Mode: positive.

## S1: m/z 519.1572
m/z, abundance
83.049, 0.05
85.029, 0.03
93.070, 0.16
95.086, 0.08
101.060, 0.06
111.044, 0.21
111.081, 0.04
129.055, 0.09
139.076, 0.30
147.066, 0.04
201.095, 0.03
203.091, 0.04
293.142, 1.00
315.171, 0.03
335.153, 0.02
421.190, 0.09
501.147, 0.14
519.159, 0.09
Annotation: C21H24FN8O5S+ fits the precursor and fragments; [M+H]+ of C21H23FN8O5S. Structure not assigned. Eluted at 0.8 min.
Peak assignments: 519.159 = C21H24FN8O5S+ (precursor) | 501.147 = C21H22FN8O4S+ loss of H2O | 421.190 = C21H22FN8O+ loss of H2O4S | 129.055 = C6H9O3+ | 111.081 = C7H11O+ | 111.044 = C6H7O2+ | 101.060 = C5H9O2+ | 95.086 = C7H11+ | 93.070 = C7H9+ | 83.049 = C5H7O+

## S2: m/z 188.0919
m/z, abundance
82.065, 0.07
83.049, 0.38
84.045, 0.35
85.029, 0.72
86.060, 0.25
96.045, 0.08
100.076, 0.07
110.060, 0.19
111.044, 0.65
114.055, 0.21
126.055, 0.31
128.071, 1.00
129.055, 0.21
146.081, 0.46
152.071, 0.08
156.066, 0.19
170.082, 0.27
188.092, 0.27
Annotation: Ion formula C8H14NO4+; adduct and structure open. Likely class: Organooxygen compounds. Possibly formed in the source. (p = 1.00). Eluted at 1.1 min.
Peak assignments: 188.092 = C8H14NO4+ (precursor) | 170.082 = C8H12NO3+ loss of H2O | 156.066 = C7H10NO3+ loss of CH4O | 152.071 = C8H10NO2+ loss of 2 H2O | 146.081 = C6H12NO3+ loss of C2H2O | 129.055 = C6H9O3+ loss of C2H5NO | 128.071 = C6H10NO2+ loss of C2H4O2 | 126.055 = C6H8NO2+ loss of C2H6O2 | 114.055 = C5H8NO2+ loss of C3H6O2 | 111.044 = C6H7O2+ loss of C2H7NO2 | 110.060 = C6H8NO+ loss of C2H6O3 | 100.076 = C5H10NO+ loss of C3H4O3 | 96.045 = C5H6NO+ loss of C3H8O3 | 86.060 = C4H8NO+ | 85.029 = C4H5O2+ | 84.045 = C4H6NO+ | 83.049 = C5H7O+ | 82.065 = C5H8N+

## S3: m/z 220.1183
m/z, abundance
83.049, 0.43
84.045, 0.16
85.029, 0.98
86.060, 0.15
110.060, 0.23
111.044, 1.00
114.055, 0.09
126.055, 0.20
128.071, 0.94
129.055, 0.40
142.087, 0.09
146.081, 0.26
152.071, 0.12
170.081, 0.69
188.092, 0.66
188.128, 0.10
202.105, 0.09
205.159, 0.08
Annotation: Ion C9H18NO5+, likely [M+H]+ of C9H17NO5; structure open. Likely class: Organooxygen compounds. (p = 0.98). Eluted at 1.0 min.
Peak assignments: 188.092 = C8H14NO4+ loss of CH4O | 170.081 = C8H12NO3+ loss of CH6O2 | 152.071 = C8H10NO2+ loss of CH8O3 | 146.081 = C6H12NO3+ loss of C3H6O2 | 142.087 = C7H12NO2+ loss of C2H6O3 | 129.055 = C6H9O3+ loss of C3H9NO2 | 128.071 = C6H10NO2+ loss of C3H8O3 | 126.055 = C6H8NO2+ loss of C3H10O3 | 114.055 = C5H8NO2+ | 111.044 = C6H7O2+ | 110.060 = C6H8NO+ | 86.060 = C4H8NO+ | 85.029 = C4H5O2+ | 84.045 = C4H6NO+ | 83.049 = C5H7O+

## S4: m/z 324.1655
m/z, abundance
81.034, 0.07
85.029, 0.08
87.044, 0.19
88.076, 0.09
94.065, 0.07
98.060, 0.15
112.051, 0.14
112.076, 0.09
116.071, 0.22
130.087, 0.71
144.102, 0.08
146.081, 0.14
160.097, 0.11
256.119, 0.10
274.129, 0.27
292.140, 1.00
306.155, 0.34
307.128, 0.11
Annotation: Ion formula C13H26NO8+; adduct and structure open. (p = 1.00). Eluted at 0.9 min.
Peak assignments: 306.155 = C13H24NO7+ loss of H2O | 292.140 = C12H22NO7+ loss of CH4O | 274.129 = C12H20NO6+ loss of CH6O2 | 256.119 = C12H18NO5+ loss of CH8O3 | 160.097 = C7H14NO3+ | 146.081 = C6H12NO3+ | 144.102 = C7H14NO2+ | 130.087 = C6H12NO2+ | 116.071 = C5H10NO2+ | 112.076 = C6H10NO+ | 98.060 = C5H8NO+ | 94.065 = C6H8N+ | 88.076 = C4H10NO+ | 87.044 = C4H7O2+ | 85.029 = C4H5O2+ | 81.034 = C5H5O+

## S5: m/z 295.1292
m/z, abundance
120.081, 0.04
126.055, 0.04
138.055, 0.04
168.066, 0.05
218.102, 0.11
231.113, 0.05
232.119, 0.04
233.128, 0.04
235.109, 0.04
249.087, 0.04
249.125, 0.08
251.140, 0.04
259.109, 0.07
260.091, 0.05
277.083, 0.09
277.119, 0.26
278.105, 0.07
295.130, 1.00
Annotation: Ion formula C14H19N2O5+; adduct and structure open. (p = 1.00). Eluted at 1.3 min.
Peak assignments: 295.130 = C14H19N2O5+ (precursor) | 277.119 = C14H17N2O4+ loss of H2O | 259.109 = C14H15N2O3+ loss of 2 H2O | 251.140 = C13H19N2O3+ loss of CO2 | 249.125 = C13H17N2O3+ loss of CH2O2 | 249.087 = C12H13N2O4+ loss of C2H6O | 235.109 = C12H15N2O3+ loss of C2H4O2 | 233.128 = C13H17N2O2+ loss of CH2O3 | 231.113 = C13H15N2O2+ loss of CH2O2 + H2O | 218.102 = C9H16NO5+ loss of C5H3N | 168.066 = C8H10NO3+ | 138.055 = C7H8NO2+ | 126.055 = C6H8NO2+ | 120.081 = C8H10N+

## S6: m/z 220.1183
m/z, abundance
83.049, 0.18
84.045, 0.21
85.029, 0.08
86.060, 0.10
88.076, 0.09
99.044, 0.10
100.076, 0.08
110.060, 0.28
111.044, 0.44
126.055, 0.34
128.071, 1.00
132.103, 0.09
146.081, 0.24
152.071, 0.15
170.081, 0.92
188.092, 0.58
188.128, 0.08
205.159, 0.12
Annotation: Ion formula C9H18NO5+; adduct and structure open. Likely class: Organooxygen compounds. (p = 1.00). Eluted at 1.2 min.
Peak assignments: 188.092 = C8H14NO4+ loss of CH4O | 170.081 = C8H12NO3+ loss of CH6O2 | 152.071 = C8H10NO2+ loss of CH8O3 | 146.081 = C6H12NO3+ loss of C3H6O2 | 132.103 = C6H14NO2+ loss of C3H4O3 | 128.071 = C6H10NO2+ loss of C3H8O3 | 126.055 = C6H8NO2+ loss of C3H10O3 | 111.044 = C6H7O2+ | 110.060 = C6H8NO+ | 100.076 = C5H10NO+ | 99.044 = C5H7O2+ | 88.076 = C4H10NO+ | 86.060 = C4H8NO+ | 85.029 = C4H5O2+ | 84.045 = C4H6NO+ | 83.049 = C5H7O+

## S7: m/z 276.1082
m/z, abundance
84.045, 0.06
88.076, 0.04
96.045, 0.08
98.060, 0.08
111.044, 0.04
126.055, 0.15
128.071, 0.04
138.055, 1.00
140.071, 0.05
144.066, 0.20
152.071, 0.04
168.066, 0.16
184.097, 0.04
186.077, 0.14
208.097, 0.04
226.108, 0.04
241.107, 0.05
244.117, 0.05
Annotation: Ion formula C11H18NO7+; adduct and structure open. Likely class: Organooxygen compounds. (p = 1.00). Eluted at 1.3 min.
Peak assignments: 186.077 = C8H12NO4+ loss of C3H6O3 | 184.097 = C9H14NO3+ loss of C2H4O4 | 168.066 = C8H10NO3+ | 144.066 = C6H10NO3+ | 140.071 = C7H10NO2+ | 138.055 = C7H8NO2+ | 128.071 = C6H10NO2+ | 126.055 = C6H8NO2+ | 98.060 = C5H8NO+ | 96.045 = C5H6NO+ | 88.076 = C4H10NO+ | 84.045 = C4H6NO+

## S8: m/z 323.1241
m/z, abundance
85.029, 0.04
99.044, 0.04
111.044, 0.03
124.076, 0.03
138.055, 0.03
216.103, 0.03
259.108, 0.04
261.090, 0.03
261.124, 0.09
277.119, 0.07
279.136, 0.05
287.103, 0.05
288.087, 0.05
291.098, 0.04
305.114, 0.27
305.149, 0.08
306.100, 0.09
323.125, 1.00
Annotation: Ion formula C15H19N2O6+; adduct and structure open. (p = 0.99). Eluted at 1.1 min.
Peak assignments: 323.125 = C15H19N2O6+ (precursor) | 305.114 = C15H17N2O5+ loss of H2O | 291.098 = C14H15N2O5+ loss of CH4O | 288.087 = C15H14NO5+ loss of H2O + NH3 | 287.103 = C15H15N2O4+ loss of 2 H2O | 277.119 = C14H17N2O4+ loss of CH2O2 | 261.124 = C14H17N2O3+ loss of CH2O3 | 259.108 = C14H15N2O3+ loss of CH2O2 + H2O | 216.103 = C13H14NO2+ | 138.055 = C7H8NO2+ | 124.076 = C7H10NO+ | 111.044 = C6H7O2+ | 99.044 = C5H7O2+ | 85.029 = C4H5O2+

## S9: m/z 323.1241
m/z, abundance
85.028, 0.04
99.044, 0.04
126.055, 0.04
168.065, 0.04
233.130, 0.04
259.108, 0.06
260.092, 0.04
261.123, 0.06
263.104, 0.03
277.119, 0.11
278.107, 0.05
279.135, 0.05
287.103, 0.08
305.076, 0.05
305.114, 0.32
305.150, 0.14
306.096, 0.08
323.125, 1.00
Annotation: Ion formula C15H19N2O6+; adduct and structure open. (p = 0.99). Eluted at 1.4 min.
Peak assignments: 323.125 = C15H19N2O6+ (precursor) | 305.114 = C15H17N2O5+ loss of H2O | 287.103 = C15H15N2O4+ loss of 2 H2O | 277.119 = C14H17N2O4+ loss of CH2O2 | 261.123 = C14H17N2O3+ loss of CH2O3 | 260.092 = C14H14NO4+ loss of CH5NO2 | 259.108 = C14H15N2O3+ loss of CH2O2 + H2O | 233.130 = C13H17N2O2+ loss of C2H2O4 | 168.065 = C8H10NO3+ | 126.055 = C6H8NO2+ | 99.044 = C5H7O2+ | 85.028 = C4H5O2+

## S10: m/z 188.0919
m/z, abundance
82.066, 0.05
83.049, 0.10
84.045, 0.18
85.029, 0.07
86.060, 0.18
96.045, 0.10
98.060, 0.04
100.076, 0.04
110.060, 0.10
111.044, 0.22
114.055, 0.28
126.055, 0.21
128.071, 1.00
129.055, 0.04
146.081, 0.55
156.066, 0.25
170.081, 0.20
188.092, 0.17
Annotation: Ion formula C8H14NO4+; adduct and structure open. Possibly formed in the source. (p = 1.00). Eluted at 1.3 min.
Peak assignments: 188.092 = C8H14NO4+ (precursor) | 170.081 = C8H12NO3+ loss of H2O | 156.066 = C7H10NO3+ loss of CH4O | 146.081 = C6H12NO3+ loss of C2H2O | 129.055 = C6H9O3+ loss of C2H5NO | 128.071 = C6H10NO2+ loss of C2H4O2 | 126.055 = C6H8NO2+ loss of C2H6O2 | 114.055 = C5H8NO2+ loss of C3H6O2 | 111.044 = C6H7O2+ loss of C2H7NO2 | 110.060 = C6H8NO+ loss of C2H6O3 | 98.060 = C5H8NO+ loss of C3H6O3 | 96.045 = C5H6NO+ loss of C3H8O3 | 86.060 = C4H8NO+ | 85.029 = C4H5O2+ | 84.045 = C4H6NO+ | 83.049 = C5H7O+ | 82.066 = C5H8N+

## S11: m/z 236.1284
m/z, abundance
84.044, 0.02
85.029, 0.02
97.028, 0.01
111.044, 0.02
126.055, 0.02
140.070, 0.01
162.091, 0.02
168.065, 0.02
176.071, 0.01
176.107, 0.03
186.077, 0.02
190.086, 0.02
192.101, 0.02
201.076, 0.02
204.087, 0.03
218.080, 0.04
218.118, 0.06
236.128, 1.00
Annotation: Ion formula C13H18NO3+; adduct and structure open. (p = 1.00). Eluted at 1.0 min.
Peak assignments: 236.128 = C13H18NO3+ (precursor) | 218.118 = C13H16NO2+ loss of H2O | 192.101 = C11H14NO2+ loss of C2H4O | 190.086 = C11H12NO2+ loss of C2H6O | 176.107 = C11H14NO+ loss of C2H4O2 | 176.071 = C10H10NO2+ loss of C3H8O | 168.065 = C8H10NO3+ loss of C5H8 | 162.091 = C10H12NO+ loss of C3H6O2 | 140.070 = C7H10NO2+ loss of C6H8O | 126.055 = C6H8NO2+ | 111.044 = C6H7O2+ | 97.028 = C5H5O2+ | 85.029 = C4H5O2+ | 84.044 = C4H6NO+

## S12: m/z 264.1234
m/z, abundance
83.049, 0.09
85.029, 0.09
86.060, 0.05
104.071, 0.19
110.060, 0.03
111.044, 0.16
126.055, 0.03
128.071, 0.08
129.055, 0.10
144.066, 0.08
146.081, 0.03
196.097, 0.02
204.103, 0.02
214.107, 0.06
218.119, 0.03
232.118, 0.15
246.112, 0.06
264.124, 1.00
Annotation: Ion formula C14H18NO4+; adduct and structure open. (p = 1.00). Eluted at 1.2 min.
Peak assignments: 264.124 = C14H18NO4+ (precursor) | 246.112 = C14H16NO3+ loss of H2O | 218.119 = C13H16NO2+ loss of CH2O2 | 214.107 = C10H16NO4+ loss of C4H2 | 204.103 = C12H14NO2+ loss of C2H4O2 | 196.097 = C10H14NO3+ loss of C4H4O | 146.081 = C6H12NO3+ | 144.066 = C6H10NO3+ | 129.055 = C6H9O3+ | 128.071 = C6H10NO2+ | 126.055 = C6H8NO2+ | 111.044 = C6H7O2+ | 110.060 = C6H8NO+ | 104.071 = C4H10NO2+ | 86.060 = C4H8NO+ | 85.029 = C4H5O2+ | 83.049 = C5H7O+

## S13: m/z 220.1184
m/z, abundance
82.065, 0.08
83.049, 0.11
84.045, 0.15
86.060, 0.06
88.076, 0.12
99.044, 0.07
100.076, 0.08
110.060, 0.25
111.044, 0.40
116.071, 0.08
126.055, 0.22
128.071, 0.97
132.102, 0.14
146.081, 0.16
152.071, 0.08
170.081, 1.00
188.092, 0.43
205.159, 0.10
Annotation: Ion formula C9H18NO5+; adduct and structure open. (p = 1.00). Eluted at 1.3 min.
Peak assignments: 188.092 = C8H14NO4+ loss of CH4O | 170.081 = C8H12NO3+ loss of CH6O2 | 152.071 = C8H10NO2+ loss of CH8O3 | 146.081 = C6H12NO3+ loss of C3H6O2 | 132.102 = C6H14NO2+ loss of C3H4O3 | 128.071 = C6H10NO2+ loss of C3H8O3 | 126.055 = C6H8NO2+ loss of C3H10O3 | 116.071 = C5H10NO2+ | 111.044 = C6H7O2+ | 110.060 = C6H8NO+ | 100.076 = C5H10NO+ | 99.044 = C5H7O2+ | 88.076 = C4H10NO+ | 86.060 = C4H8NO+ | 84.045 = C4H6NO+ | 83.049 = C5H7O+ | 82.065 = C5H8N+

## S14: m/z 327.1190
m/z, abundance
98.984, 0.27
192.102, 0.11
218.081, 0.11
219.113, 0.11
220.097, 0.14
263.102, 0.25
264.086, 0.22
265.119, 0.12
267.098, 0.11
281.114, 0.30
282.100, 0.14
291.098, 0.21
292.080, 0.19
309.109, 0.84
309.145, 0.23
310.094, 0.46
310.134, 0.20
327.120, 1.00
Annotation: Ion formula C14H19N2O7+; adduct and structure open. (p = 0.92). Eluted at 1.1 min.
Peak assignments: 327.120 = C14H19N2O7+ (precursor) | 309.109 = C14H17N2O6+ loss of H2O | 291.098 = C14H15N2O5+ loss of 2 H2O | 281.114 = C13H17N2O5+ loss of CH2O2 | 267.098 = C12H15N2O5+ loss of C2H4O2 | 265.119 = C13H17N2O4+ loss of CH2O3 | 264.086 = C13H14NO5+ loss of CH5NO2 | 220.097 = C12H14NO3+ | 219.113 = C12H15N2O2+ | 218.081 = C12H12NO3+ | 192.102 = C11H14NO2+

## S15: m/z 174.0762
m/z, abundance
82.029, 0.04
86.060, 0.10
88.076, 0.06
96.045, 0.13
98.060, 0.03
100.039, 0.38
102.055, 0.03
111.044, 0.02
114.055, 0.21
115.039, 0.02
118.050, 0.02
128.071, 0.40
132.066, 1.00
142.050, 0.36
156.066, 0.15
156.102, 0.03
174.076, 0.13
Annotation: Ion formula C7H12NO4+; adduct and structure open. (p = 1.00). Eluted at 1.4 min.
Peak assignments: 174.076 = C7H12NO4+ (precursor) | 156.066 = C7H10NO3+ loss of H2O | 142.050 = C6H8NO3+ loss of CH4O | 132.066 = C5H10NO3+ loss of C2H2O | 128.071 = C6H10NO2+ loss of CH2O2 | 114.055 = C5H8NO2+ loss of C2H4O2 | 100.039 = C4H6NO2+ loss of C3H6O2 | 96.045 = C5H6NO+ loss of C2H6O3 | 88.076 = C4H10NO+ loss of C3H2O3 | 86.060 = C4H8NO+ loss of C3H4O3

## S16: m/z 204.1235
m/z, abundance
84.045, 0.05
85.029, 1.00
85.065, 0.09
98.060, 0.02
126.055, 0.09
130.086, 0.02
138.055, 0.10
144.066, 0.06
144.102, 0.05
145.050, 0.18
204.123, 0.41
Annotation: Ion formula C9H18NO4+; adduct and structure open. (p = 1.00). Eluted at 0.7 min.
Peak assignments: 204.123 = C9H18NO4+ (precursor) | 145.050 = C6H9O4+ loss of C3H9N | 144.102 = C7H14NO2+ loss of C2H4O2 | 144.066 = C6H10NO3+ loss of C3H8O | 138.055 = C7H8NO2+ loss of C2H10O2 | 126.055 = C6H8NO2+ loss of C3H10O2 | 85.065 = C5H9O+ | 85.029 = C4H5O2+ | 84.045 = C4H6NO+

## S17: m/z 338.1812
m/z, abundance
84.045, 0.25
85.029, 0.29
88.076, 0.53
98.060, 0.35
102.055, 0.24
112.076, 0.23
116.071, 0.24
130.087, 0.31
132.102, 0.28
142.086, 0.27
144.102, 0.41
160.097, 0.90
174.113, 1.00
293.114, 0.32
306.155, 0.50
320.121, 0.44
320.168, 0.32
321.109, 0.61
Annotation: Ion C14H28NO8+, likely [M+H]+ of C14H27NO8; structure open. Likely class: Organooxygen compounds. (p = 0.95). Eluted at 1.0 min.
Peak assignments: 306.155 = C13H24NO7+ loss of CH4O | 174.113 = C8H16NO3+ | 160.097 = C7H14NO3+ | 144.102 = C7H14NO2+ | 142.086 = C7H12NO2+ | 132.102 = C6H14NO2+ | 130.087 = C6H12NO2+ | 116.071 = C5H10NO2+ | 112.076 = C6H10NO+ | 102.055 = C4H8NO2+ | 98.060 = C5H8NO+ | 88.076 = C4H10NO+ | 85.029 = C4H5O2+ | 84.045 = C4H6NO+

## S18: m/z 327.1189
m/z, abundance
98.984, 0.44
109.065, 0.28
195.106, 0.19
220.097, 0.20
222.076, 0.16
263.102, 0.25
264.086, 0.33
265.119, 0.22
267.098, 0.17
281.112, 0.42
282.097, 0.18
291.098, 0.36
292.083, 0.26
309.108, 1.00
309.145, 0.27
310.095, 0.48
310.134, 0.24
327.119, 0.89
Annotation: Ion formula C14H19N2O7+; adduct and structure open. (p = 0.92). Eluted at 1.4 min.
Peak assignments: 327.119 = C14H19N2O7+ (precursor) | 309.108 = C14H17N2O6+ loss of H2O | 292.083 = C14H14NO6+ loss of H2O + NH3 | 291.098 = C14H15N2O5+ loss of 2 H2O | 282.097 = C13H16NO6+ loss of CH3NO | 267.098 = C12H15N2O5+ loss of C2H4O2 | 265.119 = C13H17N2O4+ loss of CH2O3 | 264.086 = C13H14NO5+ loss of CH5NO2 | 222.076 = C11H12NO4+ | 220.097 = C12H14NO3+ | 109.065 = C7H9O+

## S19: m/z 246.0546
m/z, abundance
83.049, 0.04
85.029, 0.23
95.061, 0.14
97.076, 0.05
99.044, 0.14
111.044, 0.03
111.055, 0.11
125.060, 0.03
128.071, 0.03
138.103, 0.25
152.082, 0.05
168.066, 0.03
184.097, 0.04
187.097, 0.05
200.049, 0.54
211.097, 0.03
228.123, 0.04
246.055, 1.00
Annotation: Tentative composition C8H12N3O4S+. (p = 0.89). Eluted at 1.4 min.
Peak assignments: 246.055 = C8H12N3O4S+ (precursor) | 200.049 = C7H10N3O2S+ loss of CH2O2 | 168.066 = C8H10NO3+ loss of H2N2OS | 152.082 = C7H10N3O+ loss of CH2O3S | 138.103 = C7H12N3+ | 128.071 = C6H10NO2+ | 125.060 = C7H9O2+ | 111.055 = C5H7N2O+ | 111.044 = C6H7O2+ | 99.044 = C5H7O2+ | 97.076 = C5H9N2+ | 95.061 = C5H7N2+ | 85.029 = C4H5O2+ | 83.049 = C5H7O+

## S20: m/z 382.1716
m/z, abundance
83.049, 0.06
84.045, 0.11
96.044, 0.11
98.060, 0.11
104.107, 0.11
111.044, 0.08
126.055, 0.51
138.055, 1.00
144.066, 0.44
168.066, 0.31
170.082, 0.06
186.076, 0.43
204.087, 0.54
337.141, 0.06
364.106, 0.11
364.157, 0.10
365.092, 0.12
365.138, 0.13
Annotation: Ion C15H28NO10+, likely [M+H]+ of C15H27NO10; structure open. Likely class: Organooxygen compounds. (p = 0.96). Eluted at 1.0 min.
Peak assignments: 204.087 = C8H14NO5+ | 186.076 = C8H12NO4+ | 170.082 = C8H12NO3+ | 168.066 = C8H10NO3+ | 144.066 = C6H10NO3+ | 138.055 = C7H8NO2+ | 126.055 = C6H8NO2+ | 111.044 = C6H7O2+ | 104.107 = C5H14NO+ | 98.060 = C5H8NO+ | 96.044 = C5H6NO+ | 84.045 = C4H6NO+ | 83.049 = C5H7O+

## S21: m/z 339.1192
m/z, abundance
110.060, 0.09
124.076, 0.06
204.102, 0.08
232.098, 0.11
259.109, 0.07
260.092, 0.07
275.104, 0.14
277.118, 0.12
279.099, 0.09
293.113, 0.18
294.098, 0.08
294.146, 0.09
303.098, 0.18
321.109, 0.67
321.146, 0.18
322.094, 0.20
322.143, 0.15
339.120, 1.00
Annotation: Ion C15H19N2O7+, likely [M+H]+ of C15H18N2O7; structure open. (p = 0.85). Eluted at 1.3 min.
Peak assignments: 339.120 = C15H19N2O7+ (precursor) | 322.094 = C15H16NO7+ loss of NH3 | 321.109 = C15H17N2O6+ loss of H2O | 303.098 = C15H15N2O5+ loss of 2 H2O | 294.098 = C14H16NO6+ loss of CH3NO | 293.113 = C14H17N2O5+ loss of CH2O2 | 279.099 = C13H15N2O5+ loss of C2H4O2 | 277.118 = C14H17N2O4+ loss of CH2O3 | 260.092 = C14H14NO4+ loss of CH5NO3 | 259.109 = C14H15N2O3+ loss of CH4O4 | 232.098 = C13H14NO3+ | 204.102 = C12H14NO2+ | 124.076 = C7H10NO+ | 110.060 = C6H8NO+

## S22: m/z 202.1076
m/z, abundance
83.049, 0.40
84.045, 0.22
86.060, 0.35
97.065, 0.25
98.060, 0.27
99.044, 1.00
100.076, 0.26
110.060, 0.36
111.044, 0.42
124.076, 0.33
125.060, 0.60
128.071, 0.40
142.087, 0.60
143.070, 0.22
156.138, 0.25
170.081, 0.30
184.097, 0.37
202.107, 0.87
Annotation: Ion formula C9H16NO4+; adduct and structure open. (p = 1.00). Eluted at 1.3 min.
Peak assignments: 202.107 = C9H16NO4+ (precursor) | 184.097 = C9H14NO3+ loss of H2O | 170.081 = C8H12NO3+ loss of CH4O | 143.070 = C7H11O3+ loss of C2H5NO | 142.087 = C7H12NO2+ loss of C2H4O2 | 128.071 = C6H10NO2+ loss of C3H6O2 | 125.060 = C7H9O2+ loss of C2H7NO2 | 124.076 = C7H10NO+ loss of C2H6O3 | 111.044 = C6H7O2+ loss of C3H9NO2 | 110.060 = C6H8NO+ loss of C3H8O3 | 100.076 = C5H10NO+ | 99.044 = C5H7O2+ | 98.060 = C5H8NO+ | 97.065 = C6H9O+ | 86.060 = C4H8NO+ | 84.045 = C4H6NO+ | 83.049 = C5H7O+

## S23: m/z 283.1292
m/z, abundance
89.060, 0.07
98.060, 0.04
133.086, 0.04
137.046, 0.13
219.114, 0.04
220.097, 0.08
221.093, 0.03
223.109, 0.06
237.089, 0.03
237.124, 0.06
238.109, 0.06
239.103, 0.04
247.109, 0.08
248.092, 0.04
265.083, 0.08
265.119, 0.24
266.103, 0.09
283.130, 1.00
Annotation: Ion formula C13H19N2O5+; adduct and structure open. (p = 0.96). Eluted at 1.4 min.
Peak assignments: 283.130 = C13H19N2O5+ (precursor) | 266.103 = C13H16NO5+ loss of NH3 | 265.119 = C13H17N2O4+ loss of H2O | 248.092 = C13H14NO4+ loss of H2O + NH3 | 247.109 = C13H15N2O3+ loss of 2 H2O | 239.103 = C11H15N2O4+ loss of C2H4O | 238.109 = C12H16NO4+ loss of CH3NO | 237.124 = C12H17N2O3+ loss of CH2O2 | 223.109 = C11H15N2O3+ loss of C2H4O2 | 221.093 = C11H13N2O3+ loss of C2H6O2 | 220.097 = C12H14NO3+ loss of CH5NO2 | 219.114 = C12H15N2O2+ loss of CH2O2 + H2O | 133.086 = C6H13O3+ | 98.060 = C5H8NO+ | 89.060 = C4H9O2+

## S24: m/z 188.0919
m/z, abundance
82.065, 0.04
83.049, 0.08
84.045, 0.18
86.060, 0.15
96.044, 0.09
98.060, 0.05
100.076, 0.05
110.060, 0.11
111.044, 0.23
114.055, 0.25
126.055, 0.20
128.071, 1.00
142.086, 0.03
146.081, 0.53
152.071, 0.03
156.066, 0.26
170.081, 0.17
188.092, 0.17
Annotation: Ion formula C8H14NO4+; adduct and structure open. Possibly formed in the source. (p = 1.00). Eluted at 1.3 min.
Peak assignments: 188.092 = C8H14NO4+ (precursor) | 170.081 = C8H12NO3+ loss of H2O | 156.066 = C7H10NO3+ loss of CH4O | 146.081 = C6H12NO3+ loss of C2H2O | 128.071 = C6H10NO2+ loss of C2H4O2 | 126.055 = C6H8NO2+ loss of C2H6O2 | 114.055 = C5H8NO2+ loss of C3H6O2 | 111.044 = C6H7O2+ loss of C2H7NO2 | 110.060 = C6H8NO+ loss of C2H6O3 | 100.076 = C5H10NO+ loss of C3H4O3 | 98.060 = C5H8NO+ loss of C3H6O3 | 96.044 = C5H6NO+ loss of C3H8O3 | 86.060 = C4H8NO+ | 84.045 = C4H6NO+ | 83.049 = C5H7O+ | 82.065 = C5H8N+

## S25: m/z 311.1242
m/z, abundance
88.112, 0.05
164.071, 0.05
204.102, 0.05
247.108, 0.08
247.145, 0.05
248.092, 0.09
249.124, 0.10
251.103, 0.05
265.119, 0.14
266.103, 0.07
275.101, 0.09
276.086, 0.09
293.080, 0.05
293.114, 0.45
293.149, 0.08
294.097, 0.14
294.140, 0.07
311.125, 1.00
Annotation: Ion C14H19N2O6+, likely [M+H]+ of C14H18N2O6; structure open. (p = 0.85). Eluted at 1.2 min.
Peak assignments: 311.125 = C14H19N2O6+ (precursor) | 294.097 = C14H16NO6+ loss of NH3 | 293.114 = C14H17N2O5+ loss of H2O | 266.103 = C13H16NO5+ loss of CH3NO | 265.119 = C13H17N2O4+ loss of CH2O2 | 251.103 = C12H15N2O4+ loss of C2H4O2 | 249.124 = C13H17N2O3+ loss of CH2O3 | 248.092 = C13H14NO4+ loss of CH5NO2 | 247.108 = C13H15N2O3+ loss of CH2O2 + H2O | 204.102 = C12H14NO2+ | 164.071 = C9H10NO2+ | 88.112 = C5H14N+

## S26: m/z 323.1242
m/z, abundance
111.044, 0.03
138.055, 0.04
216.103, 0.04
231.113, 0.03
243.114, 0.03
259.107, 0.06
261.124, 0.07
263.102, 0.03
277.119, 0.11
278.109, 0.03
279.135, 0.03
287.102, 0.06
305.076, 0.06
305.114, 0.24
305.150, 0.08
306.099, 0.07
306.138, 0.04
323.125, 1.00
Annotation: Ion formula C15H19N2O6+; adduct and structure open. (p = 0.99). Eluted at 1.2 min.
Peak assignments: 323.125 = C15H19N2O6+ (precursor) | 305.114 = C15H17N2O5+ loss of H2O | 287.102 = C15H15N2O4+ loss of 2 H2O | 279.135 = C14H19N2O4+ loss of CO2 | 277.119 = C14H17N2O4+ loss of CH2O2 | 263.102 = C13H15N2O4+ loss of C2H4O2 | 261.124 = C14H17N2O3+ loss of CH2O3 | 259.107 = C14H15N2O3+ loss of CH2O2 + H2O | 243.114 = C14H15N2O2+ loss of CH4O4 | 231.113 = C13H15N2O2+ loss of C2H4O4 | 216.103 = C13H14NO2+ | 138.055 = C7H8NO2+ | 111.044 = C6H7O2+

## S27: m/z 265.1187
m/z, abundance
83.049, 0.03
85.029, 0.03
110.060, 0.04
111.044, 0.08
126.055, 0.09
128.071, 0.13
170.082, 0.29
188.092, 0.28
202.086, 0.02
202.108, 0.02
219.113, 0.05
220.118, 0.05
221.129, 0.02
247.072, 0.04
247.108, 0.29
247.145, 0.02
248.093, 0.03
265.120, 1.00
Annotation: Ion formula C13H17N2O4+; adduct and structure open. (p = 0.99). Eluted at 1.3 min.
Peak assignments: 265.120 = C13H17N2O4+ (precursor) | 248.093 = C13H14NO4+ loss of NH3 | 247.108 = C13H15N2O3+ loss of H2O | 221.129 = C12H17N2O2+ loss of CO2 | 219.113 = C12H15N2O2+ loss of CH2O2 | 202.086 = C12H12NO2+ loss of CH5NO2 | 188.092 = C8H14NO4+ loss of C5H3N | 170.082 = C8H12NO3+ loss of C5H5NO | 128.071 = C6H10NO2+ | 126.055 = C6H8NO2+ | 111.044 = C6H7O2+ | 110.060 = C6H8NO+ | 85.029 = C4H5O2+ | 83.049 = C5H7O+

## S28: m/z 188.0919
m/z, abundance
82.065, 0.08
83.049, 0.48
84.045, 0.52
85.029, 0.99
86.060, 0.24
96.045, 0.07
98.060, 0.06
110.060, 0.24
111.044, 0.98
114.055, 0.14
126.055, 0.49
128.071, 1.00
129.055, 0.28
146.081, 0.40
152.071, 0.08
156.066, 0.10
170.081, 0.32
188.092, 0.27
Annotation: Ion formula C8H14NO4+; adduct and structure open. Likely class: Organooxygen compounds. Possibly formed in the source. (p = 1.00). Eluted at 1.0 min.
Peak assignments: 188.092 = C8H14NO4+ (precursor) | 170.081 = C8H12NO3+ loss of H2O | 156.066 = C7H10NO3+ loss of CH4O | 152.071 = C8H10NO2+ loss of 2 H2O | 146.081 = C6H12NO3+ loss of C2H2O | 129.055 = C6H9O3+ loss of C2H5NO | 128.071 = C6H10NO2+ loss of C2H4O2 | 126.055 = C6H8NO2+ loss of C2H6O2 | 114.055 = C5H8NO2+ loss of C3H6O2 | 111.044 = C6H7O2+ loss of C2H7NO2 | 110.060 = C6H8NO+ loss of C2H6O3 | 98.060 = C5H8NO+ loss of C3H6O3 | 96.045 = C5H6NO+ loss of C3H8O3 | 86.060 = C4H8NO+ | 85.029 = C4H5O2+ | 84.045 = C4H6NO+ | 83.049 = C5H7O+ | 82.065 = C5H8N+

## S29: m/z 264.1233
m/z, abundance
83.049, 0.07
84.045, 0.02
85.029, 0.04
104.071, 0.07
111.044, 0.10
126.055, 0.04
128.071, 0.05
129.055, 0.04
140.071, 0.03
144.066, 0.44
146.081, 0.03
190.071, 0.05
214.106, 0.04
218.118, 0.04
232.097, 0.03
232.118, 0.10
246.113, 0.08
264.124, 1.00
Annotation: Ion formula C14H18NO4+; adduct and structure open. (p = 1.00). Eluted at 1.4 min.
Peak assignments: 264.124 = C14H18NO4+ (precursor) | 246.113 = C14H16NO3+ loss of H2O | 232.097 = C13H14NO3+ loss of CH4O | 218.118 = C13H16NO2+ loss of CH2O2 | 146.081 = C6H12NO3+ | 144.066 = C6H10NO3+ | 140.071 = C7H10NO2+ | 129.055 = C6H9O3+ | 128.071 = C6H10NO2+ | 126.055 = C6H8NO2+ | 111.044 = C6H7O2+ | 104.071 = C4H10NO2+ | 85.029 = C4H5O2+ | 84.045 = C4H6NO+ | 83.049 = C5H7O+

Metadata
Source given for the study: Ocean Environmental Samples
Acquired on: Q Exactive
Method: Q Exactive
Title: 220420 EcoHABMBARI0421 EnvMetabOrbi
